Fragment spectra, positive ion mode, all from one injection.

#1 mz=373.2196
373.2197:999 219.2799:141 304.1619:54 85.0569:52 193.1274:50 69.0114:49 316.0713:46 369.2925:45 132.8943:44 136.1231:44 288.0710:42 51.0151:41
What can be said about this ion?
Not annotated. It comes off at 1590 s.

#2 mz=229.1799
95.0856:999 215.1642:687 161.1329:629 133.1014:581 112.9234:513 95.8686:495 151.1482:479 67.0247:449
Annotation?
Ion formula C13H25O3+; adduct and structure open. (p = 0.97). It comes off at 1609 s.

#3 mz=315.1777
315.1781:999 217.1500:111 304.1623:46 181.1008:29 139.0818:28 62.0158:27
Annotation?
Unknown. It comes off at 1729 s.

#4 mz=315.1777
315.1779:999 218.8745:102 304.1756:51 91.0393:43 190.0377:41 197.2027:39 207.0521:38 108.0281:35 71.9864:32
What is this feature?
Not annotated. It comes off at 1707 s.

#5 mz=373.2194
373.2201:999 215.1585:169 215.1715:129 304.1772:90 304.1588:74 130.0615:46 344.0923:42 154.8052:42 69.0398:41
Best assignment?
Unknown. It comes off at 1716 s.

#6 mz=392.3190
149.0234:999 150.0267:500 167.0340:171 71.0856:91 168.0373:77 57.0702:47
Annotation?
No confident match or formula. It comes off at 1701 s.

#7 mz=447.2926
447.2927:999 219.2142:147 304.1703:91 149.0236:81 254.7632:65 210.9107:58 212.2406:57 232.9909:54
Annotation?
Unknown. It comes off at 1652 s.

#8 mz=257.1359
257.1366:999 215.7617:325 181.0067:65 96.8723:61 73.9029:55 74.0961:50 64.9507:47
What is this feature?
No annotation. It comes off at 1726 s.

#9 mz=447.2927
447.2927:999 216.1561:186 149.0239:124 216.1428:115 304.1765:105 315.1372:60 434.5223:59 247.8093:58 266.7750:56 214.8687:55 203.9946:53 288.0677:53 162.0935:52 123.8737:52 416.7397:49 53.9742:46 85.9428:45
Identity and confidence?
Not annotated. It comes off at 1696 s.

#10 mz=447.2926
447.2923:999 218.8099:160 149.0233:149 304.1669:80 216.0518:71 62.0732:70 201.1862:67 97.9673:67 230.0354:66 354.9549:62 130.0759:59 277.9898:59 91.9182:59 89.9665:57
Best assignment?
Not annotated. It comes off at 1587 s.

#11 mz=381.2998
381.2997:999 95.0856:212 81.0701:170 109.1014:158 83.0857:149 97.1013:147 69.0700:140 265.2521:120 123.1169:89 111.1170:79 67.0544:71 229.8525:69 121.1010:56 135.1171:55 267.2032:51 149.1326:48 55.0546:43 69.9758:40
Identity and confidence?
Ion formula C23H41O4+; adduct and structure open. Class: Glycerolipids. (p = 1.00). It comes off at 1585 s.

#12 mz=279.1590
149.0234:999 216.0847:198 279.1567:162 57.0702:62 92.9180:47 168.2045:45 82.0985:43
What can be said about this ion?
Likely formula C16H22O4 ([M+H]+, ion C16H23O4+). Class: Benzene and substituted derivatives. (p = 0.97). It comes off at 1620 s.
Possible structures for C16H22O4 [M+H]+ (probability): Diisobutyl phthalate, CC(C)COC(=O)c1ccccc1C(=O)OCC(C)C (0.30) | Dibutyl phthalate, CCCCOC(=O)c1ccccc1C(=O)OCCCC (0.14) | none of these (0.56)

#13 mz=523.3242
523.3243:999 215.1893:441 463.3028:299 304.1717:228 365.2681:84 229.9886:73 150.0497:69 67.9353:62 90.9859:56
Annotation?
No confident match or formula. It comes off at 1625 s.

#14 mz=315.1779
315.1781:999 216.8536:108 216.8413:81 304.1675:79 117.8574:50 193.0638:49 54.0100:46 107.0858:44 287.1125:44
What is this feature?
Not annotated. It comes off at 1600 s.

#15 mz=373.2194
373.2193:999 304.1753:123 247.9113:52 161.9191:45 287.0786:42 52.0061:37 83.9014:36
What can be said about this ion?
Not annotated. It comes off at 1653 s.

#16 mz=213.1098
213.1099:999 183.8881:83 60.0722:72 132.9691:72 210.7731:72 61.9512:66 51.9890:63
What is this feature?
No annotation. It comes off at 1591 s.

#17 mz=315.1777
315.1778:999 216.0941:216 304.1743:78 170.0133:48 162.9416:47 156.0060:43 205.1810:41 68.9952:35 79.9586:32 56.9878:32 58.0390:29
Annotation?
Unknown. It comes off at 1664 s.

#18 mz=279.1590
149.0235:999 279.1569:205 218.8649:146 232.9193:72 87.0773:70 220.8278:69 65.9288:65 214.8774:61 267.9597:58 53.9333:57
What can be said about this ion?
Likely formula C16H22O4 ([M+H]+, ion C16H23O4+). Class: Benzene and substituted derivatives. (p = 0.95). It comes off at 1599 s.
Possible structures for C16H22O4 [M+H]+ (probability): Octyl hydrogen phthalate, CCCCCCCCOC(=O)c1ccccc1C(=O)O (0.14) | Diisobutyl phthalate, CC(C)COC(=O)c1ccccc1C(=O)OCC(C)C (0.05) | Dibutyl phthalate, CCCCOC(=O)c1ccccc1C(=O)OCCCC (0.05) | none of these (0.76)

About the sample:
Listed for the study as a whole: Synechococcus, environmental samples
MS platform: Q Exactive HF
Preparation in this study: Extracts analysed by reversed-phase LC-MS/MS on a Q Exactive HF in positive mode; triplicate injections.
Method: positive mode LC-MS/MS, Q Exactive HF
Title: DOM Interlab-LCMS 2021 - Lab24
